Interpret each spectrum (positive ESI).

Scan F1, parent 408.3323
++++, 50-100%	71.086 [C5H11+] 87.044 [C4H7O2+] 89.060 103.039 [C4H7O3+] 163.096 [C7H15O4+] 209.102 [C8H17O6+]
+++, 15-50%	57.070 [C4H9+] 59.050 [C3H7O+] 77.060 [C3H9O2+] 85.101 [C6H13+] 103.075 [C5H11O2+] 133.086 191.091 [C8H15O5+] 195.122 [C8H19O5+]
++, 4-15%	107.070 [C4H11O3+] 147.101 [C7H15O3+] 177.112 391.345
ID: Ion C21H46NO6+, likely [M+NH4]+ of C21H42O6; structure open. Class: Carboxylic acids and derivatives. Estimated probability 0.99. RT 5.1 min.
Chance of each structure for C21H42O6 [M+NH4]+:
2-[2-[2-(2-tridecoxyethoxy)ethoxy]ethoxy]acetic acid, CCCCCCCCCCCCCOCCOCCOCCOCC(=O)O, p=0.30
something else, p=0.70

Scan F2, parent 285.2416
++++, 50-100%	57.070 [C4H9+] 69.070 [C5H9+] 71.086 [C5H11+] 81.070 [C6H9+] 95.085 [C7H11+] 97.101 [C7H13+] 123.117 [C9H15+] 141.127 [C9H17O+] 271.226 [C16H31O3+ (CH2 lost)]
+++, 15-50%	67.055 [C5H7+] 83.086 [C6H11+] 89.060 99.080 [C6H11O+] 109.101 [C8H13+] 111.117 [C8H15+] 137.132 [C10H17+] 217.195 [C16H25+ (CH8O3 lost)] 267.268
ID: Ion C17H33O3+, likely [M+H]+ of C17H32O3; structure open. Estimated probability 0.82. RT 5.1 min.

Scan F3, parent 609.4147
++++, 50-100%	109.101 [C8H13+] 127.112 [C8H15O+] 161.132 [C12H17+] 389.283 [C28H37O+]
+++, 15-50%	71.049 [C4H7O+] 95.085 [C7H11+] 105.070 [C8H9+] 107.085 [C8H11+] 119.086 [C9H11+] 125.096 [C8H13O+] 147.117 [C11H15+] 213.128 [C15H17O+] 215.144 [C15H19O+] 229.159 [C16H21O+] 281.189 [C20H25O+] 407.295 [C28H39O2+] 591.405 [C38H55O5+ (H2O lost)] 609.414 [precursor]
ID: Ion formula C38H57O6+; adduct and structure open. Estimated probability 0.91. RT 5.2 min.

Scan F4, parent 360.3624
++++, 50-100%	360.363 [precursor]
+++, 15-50%	58.066 [C3H8N+] 91.054 [C7H7+] 119.086 [C9H11+] 163.075 268.300 [C18H38N+ (C7H8 lost)]
++, 4-15%	69.070 [C5H9+] 95.086 [C7H11+] 105.033 111.117 [C8H15+] 123.080 164.079 187.133 279.231
+, 0-4%	81.070 [C6H9+] 97.101 [C7H13+] 141.127 311.257
ID: [M]+ of C25H46N: Cetalkonium, CCCCCCCCCCCCCCCC[N+](C)(C)Cc1ccccc1, or an isomer much like it. Class: Benzene and substituted derivatives. Estimated probability 0.92. RT 5.3 min.
Chance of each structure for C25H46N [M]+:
Cetalkonium, CCCCCCCCCCCCCCCC[N+](C)(C)Cc1ccccc1, p=0.92
something else, p=0.08

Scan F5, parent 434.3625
++++, 50-100%	89.060 399.326 [C27H43O2+ (H2O + NH3 lost)]
+++, 15-50%	95.086 [C7H11+] 133.086 135.117 [C10H15+] 147.117 [C11H15+] 189.164 [C14H21+] 257.227 [C19H29+] 263.201 [C17H27O2+] 400.331
++, 4-15%	69.070 [C5H9+] 81.070 [C6H9+] 90.063 111.117 [C8H15+] 134.090 139.112 [C9H15O+] 161.133 [C12H17+] 243.211 [C18H27+]
ID: Ion formula C27H48NO3+; adduct and structure open. Class: Steroids and steroid derivatives. Estimated probability 1.00. RT 5.3 min.
Chance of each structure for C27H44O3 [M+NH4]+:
3-hydroxy-5-cholestenoic acid, CC(CCCC(C)C1CCC2C3CC=C4CC(O)CCC4(C)C3CCC12C)C(=O)O, p=0.30
something else, p=0.70

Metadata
Source given for the study: environmental samples
Acquired on: Q Exactive
Preparation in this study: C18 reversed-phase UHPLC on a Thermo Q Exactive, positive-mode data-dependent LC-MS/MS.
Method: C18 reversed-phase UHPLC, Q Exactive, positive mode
Dataset: EMP 500 Metabolomics
Tags: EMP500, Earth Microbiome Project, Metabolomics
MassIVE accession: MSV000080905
